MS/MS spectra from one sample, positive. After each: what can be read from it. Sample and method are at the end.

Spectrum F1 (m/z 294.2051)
110.103 2
111.058 1
136.075 4
149.058 2
150.062 2
152.074 1
161.096 16 C11H13O+
165.054 2 C9H9O3+
175.111 5 C12H15O+
203.106 38
221.117 100 C13H17O3+
264.053 1
276.236 2
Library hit: cyclandelate; C17H24O3; [M+NH4]+; CC1CC(OC(=O)C(O)c2ccccc2)CC(C)(C)C1. Retention 11.2 min.

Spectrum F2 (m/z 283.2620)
95.085 19 C7H11+
97.101 10 C7H13+
99.080 4
109.101 18 C8H13+
111.116 6 C8H15+
121.101 8 C9H13+
123.117 14 C9H15+
135.117 8 C10H15+
137.132 8 C10H17+
149.132 8 C11H17+
151.148 5 C11H19+
163.148 7
165.163 4 C12H21+
177.164 5
227.047 7
247.242 10 C18H31+
265.252 9 C18H33O+
283.262 100 C18H35O2+ (precursor)
Tentative: FA 18:1 (C18H34O2, [M+H]+). The chain is known only by its carbons and double bonds. Retention 18.2 min.

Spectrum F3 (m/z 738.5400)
91.054 4 C7H7+
93.069 3
95.085 4
105.069 3
107.085 3
119.085 6
121.101 4
129.054 5
131.085 3
133.101 4 C10H13+
147.116 3
184.073 4
203.179 12
269.226 6 C20H29+
280.299 9 C19H38N+
361.273 100 C23H37O3+
378.276 30 C19H41NO4P+
500.394 3
[M+H]+ of C42H76NO7P. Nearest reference: PE O-37:5; the fit is partial. Retention 57.4 min.

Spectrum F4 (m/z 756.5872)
95.085 8 C7H11+
97.101 5 C7H13+
109.101 6
121.101 5
123.116 4 C9H15+
135.117 5
149.132 3
266.284 7
292.299 6 C20H38N+
311.257 6 C19H35O3+
313.273 9
339.288 26 C21H39O3+
364.260 15
365.304 16
367.320 100 C23H43O3+
390.276 15
393.335 95 C25H45O3+
418.307 5
Level 3: C43H82NO7P | [M+H]+ | PE O-38:3 or isomer. Only the total of carbons and double bonds is known. Retention 61.5 min.

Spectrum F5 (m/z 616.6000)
95.085 1
109.101 1
121.101 2
123.116 1
135.117 1
236.237 2
238.252 11 C16H32N+
250.252 100 C17H32N+
252.268 10 C17H34N+
264.268 87 C18H34N+
268.263 19 C17H34NO+
282.278 16 C18H36NO+
586.591 3
598.591 9 C41H76NO+
Lipid: Cer 41:2;O2 (C41H79NO3, [M+H-H2O]+). Sum composition; the individual chains are not resolved. Retention 63.9 min.

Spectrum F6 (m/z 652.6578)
95.085 2 C7H11+
97.101 1 C7H13+
109.101 2 C8H13+
254.284 1 C17H36N+
266.284 17 C18H36N+
284.294 34 C18H38NO+
302.305 8 C18H40NO2+
324.361 2
328.357 2
340.356 2
352.392 2
356.389 2
368.388 18 C24H50NO+
590.657 1
606.653 3
616.636 7 C42H82NO+
633.669 3
634.647 100 C42H84NO2+
C42H85NO3, seen as [M+H]+: Cer 42:0;O2. Sum composition; the individual chains are not resolved. Retention 67.1 min.

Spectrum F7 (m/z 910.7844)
91.054 28 C7H7+
95.085 48 C7H11+
105.069 23 C8H9+
109.101 37 C8H13+
119.085 29 C9H11+
121.101 45 C9H13+
123.117 24 C9H15+
131.085 28 C10H11+
133.101 25 C10H13+
135.117 36 C10H15+
184.073 50
203.179 33 C15H23+
325.273 22 C20H37O3+
339.288 32 C21H39O3+
563.503 33 C36H67O4+
589.518 100 C38H69O4+
611.501 30 C40H67O4+
625.517 26 C41H69O4+
[M+NH4]+ of TG 55:6, C58H100O6 (rule-based lipid annotation). Sum composition; the individual chains are not resolved. Retention 71.0 min.

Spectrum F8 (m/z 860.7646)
95.085 55 C7H11+
97.101 29 C7H13+
109.101 46 C8H13+
121.101 42 C9H13+
123.117 33 C9H15+
135.117 41 C10H15+
149.132 25 C11H17+
184.073 88
265.252 24 C18H33O+
561.487 100 C36H65O4+
562.490 36
563.502 75 C36H67O4+
575.502 72 C37H67O4+
576.505 27
587.502 38 C38H67O4+
589.518 66 C38H69O4+
590.521 26
601.517 31 C39H69O4+
Lipid: TG 51:3 (C54H98O6, [M+NH4]+). Retention 71.1 min.

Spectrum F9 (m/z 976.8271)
91.054 52 C7H7+
93.069 46 C7H9+
95.085 76 C7H11+
105.069 44 C8H9+
107.085 39 C8H11+
109.101 53 C8H13+
119.085 44 C9H11+
121.101 62 C9H13+
131.085 40 C10H11+
133.101 45 C10H13+
135.116 57 C10H15+
145.101 36 C11H13+
203.179 34 C15H23+
265.252 28 C18H33O+
627.533 100 C41H71O4+
629.549 42 C41H73O4+
653.548 74 C43H73O4+
677.548 73 C45H73O4+
[M+NH4]+ of TG 60:8, C63H106O6 (rule-based lipid annotation). Only the total of carbons and double bonds is known. Retention 71.5 min.

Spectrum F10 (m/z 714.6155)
233.224 1
243.271 1
369.349 100 C27H45+
551.622 1
571.634 2
695.807 3
696.819 7
697.657 28
Fragments are those of a cholesteryl ester. Mass fits CE 22:6, C49H76O2, as [M+NH4]+. Retention 72.4 min.

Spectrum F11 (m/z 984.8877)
95.085 58 C7H11+
97.101 27 C7H13+
109.101 70 C8H13+
111.116 38 C8H15+
123.117 48 C9H15+
125.132 21 C9H17+
135.116 25 C10H15+
265.252 22 C18H33O+
577.525 22
601.518 31 C39H69O4+
605.548 36 C39H73O4+
629.548 52 C41H73O4+
657.576 44 C43H77O4+
659.586 22 C42H77NO4+•
683.595 35 C45H79O4+
685.611 100 C45H81O4+
687.628 51 C45H83O4+
711.618 30 C46H81NO4+•
Formula only (level 4): ion C63H118NO6+; adduct uncertain. Retention 73.5 min.

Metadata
Source: Homo sapiens
Mass spectrometer: LTQ Orbitrap Velos
Run details: extract: MPLEx chloroform phase (lipids); material: primary human microvascular endothelial cells; time: 48 h; treatment: icMERS-CoV infection; method: lipidomics, positive mode, HSS T3 column, LTQ Orbitrap Velos
Study: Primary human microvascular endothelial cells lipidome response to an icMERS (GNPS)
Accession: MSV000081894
